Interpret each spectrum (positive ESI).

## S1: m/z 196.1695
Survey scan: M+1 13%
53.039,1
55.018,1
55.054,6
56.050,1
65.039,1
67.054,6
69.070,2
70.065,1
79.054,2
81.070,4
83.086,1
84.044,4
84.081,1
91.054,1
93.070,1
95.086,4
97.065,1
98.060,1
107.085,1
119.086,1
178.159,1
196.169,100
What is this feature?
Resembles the [M+H]+ spectrum of N-Octyl-2-pyrrolidone (CCCCCCCCN1CCCC1=O, m/z 198.1852); the precursor differs by -H2. 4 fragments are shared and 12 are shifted. Likely C12H21NO, observed as [M+H]+. Reads as two fewer hydrogens (one more ring or double bond). The formula is firmer than the structure. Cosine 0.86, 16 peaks. Observed at 3.8 min. CE 57.
Peak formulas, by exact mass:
  53.039 C4H5+
  55.054 C4H7+
  65.039 C5H5+
  67.054 C5H7+
  69.070 C5H9+
  70.065 C4H8N+
  79.054 C6H7+
  81.070 C6H9+
  83.086 C6H11+
  84.044 C4H6NO+
  91.054 C7H7+
  93.070 C7H9+
  95.086 C7H11+
  97.065 C6H9O+ loss of C6H13N
  98.060 C5H8NO+ loss of C7H14
  107.085 C8H11+ loss of C4H11NO
  119.086 C9H11+ loss of C3H11NO
  196.169 C12H22NO+ (precursor)

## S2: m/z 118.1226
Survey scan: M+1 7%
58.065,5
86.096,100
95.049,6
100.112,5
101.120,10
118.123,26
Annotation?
Ion formula C6H16NO+; adduct and structure open. (p = 1.00). Observed at 3.9 min. CE 57.
Peak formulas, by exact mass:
  58.065 C3H8N+ loss of C3H8O
  86.096 C5H12N+ loss of CH4O
  100.112 C6H14N+ loss of H2O
  118.123 C6H16NO+ (precursor)

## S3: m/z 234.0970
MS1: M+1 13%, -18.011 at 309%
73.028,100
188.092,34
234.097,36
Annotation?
Ion formula C9H16NO6+; adduct and structure open. Likely class: Carboxylic acids and derivatives. (p = 0.99). Observed at 3.9 min. CE 57.
Peak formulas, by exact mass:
  73.028 C3H5O2+
  188.092 C8H14NO4+ loss of CH2O2
  234.097 C9H16NO6+ (precursor)
Candidates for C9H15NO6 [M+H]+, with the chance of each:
  2-[bis(2-formyloxyethyl)amino]ethyl formate, O=COCCN(CCOC=O)CCOC=O 42%
  3-[bis(2-formyloxyethyl)amino]propanoic acid, O=COCCN(CCOC=O)CCC(=O)O 5%
  3-[bis(2-carboxyethyl)amino]propanoic acid, O=C(O)CCN(CCC(=O)O)CCC(=O)O 4%
  other 49%

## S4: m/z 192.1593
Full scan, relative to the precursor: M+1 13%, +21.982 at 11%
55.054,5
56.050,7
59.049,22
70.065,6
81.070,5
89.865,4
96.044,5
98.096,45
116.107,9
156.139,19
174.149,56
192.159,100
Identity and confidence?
Tentative: Triisopropanolamine (C9H21NO3, [M+H]+), CC(O)CN(CC(C)O)CC(C)O, or a close isomer. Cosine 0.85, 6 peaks. Observed at 4.7 min. CE 57.
Peak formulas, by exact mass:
  59.049 C3H7O+
  81.070 C6H9+
  98.096 C6H12N+ loss of C3H10O3
  116.107 C6H14NO+ loss of C3H8O2
  156.139 C9H18NO+ loss of 2 H2O
  174.149 C9H20NO2+ loss of H2O
  192.159 C9H22NO3+ (precursor)

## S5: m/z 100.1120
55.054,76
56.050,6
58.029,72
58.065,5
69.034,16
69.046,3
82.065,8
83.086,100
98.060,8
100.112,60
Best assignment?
[M+H]+ of Cyclohexylamine (C6H13N); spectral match. NC1CCCCC1. Class: Organic nitrogen compounds / Organonitrogen compounds. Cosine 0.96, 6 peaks. Observed at 5.0 min. CE 57.
Peak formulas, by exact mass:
  55.054 C4H7+ loss of C2H7N
  83.086 C6H11+ loss of NH3
  100.112 C6H14N+ (precursor)

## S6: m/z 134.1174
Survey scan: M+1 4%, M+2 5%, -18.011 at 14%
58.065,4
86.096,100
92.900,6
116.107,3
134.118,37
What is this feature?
Ion formula C6H16NO2+; adduct and structure open. Likely class: Organonitrogen compounds. (p = 1.00). Observed at 5.0 min. CE 57.
Peak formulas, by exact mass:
  86.096 C5H12N+ loss of CH4O2
  134.118 C6H16NO2+ (precursor)

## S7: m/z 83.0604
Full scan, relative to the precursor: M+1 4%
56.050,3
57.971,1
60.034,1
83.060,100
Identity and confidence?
Ion C4H7N2+, likely [M+H]+ of C4H6N2; structure open. (p = 0.90). Observed at 5.2 min. CE 57.
Peak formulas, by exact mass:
  56.050 C3H6N+ loss of HCN
  83.060 C4H7N2+ (precursor)
Candidates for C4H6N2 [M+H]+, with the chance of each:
  Fomepizole, Cc1cn[nH]c1 41%
  1-Methylimidazole, Cn1ccnc1 10%
  N-methylpyrazole, Cn1cccn1 4%
  other 45%

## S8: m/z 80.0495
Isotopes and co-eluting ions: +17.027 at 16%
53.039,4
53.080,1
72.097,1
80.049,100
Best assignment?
Ion formula C5H6N+; adduct and structure open. Possibly formed in the source. (p = 0.99). Observed at 5.3 min. CE 57.
Peak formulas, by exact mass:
  53.039 C4H5+ loss of HCN
  80.049 C5H6N+ (precursor)

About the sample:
MS platform: Thermo Q Exactive HF hybrid Orbitrap
Study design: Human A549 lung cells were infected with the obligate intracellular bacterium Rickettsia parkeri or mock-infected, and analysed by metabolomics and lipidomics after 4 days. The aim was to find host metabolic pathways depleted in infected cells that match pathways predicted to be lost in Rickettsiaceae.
Sample metadata: run type: blank
Dataset: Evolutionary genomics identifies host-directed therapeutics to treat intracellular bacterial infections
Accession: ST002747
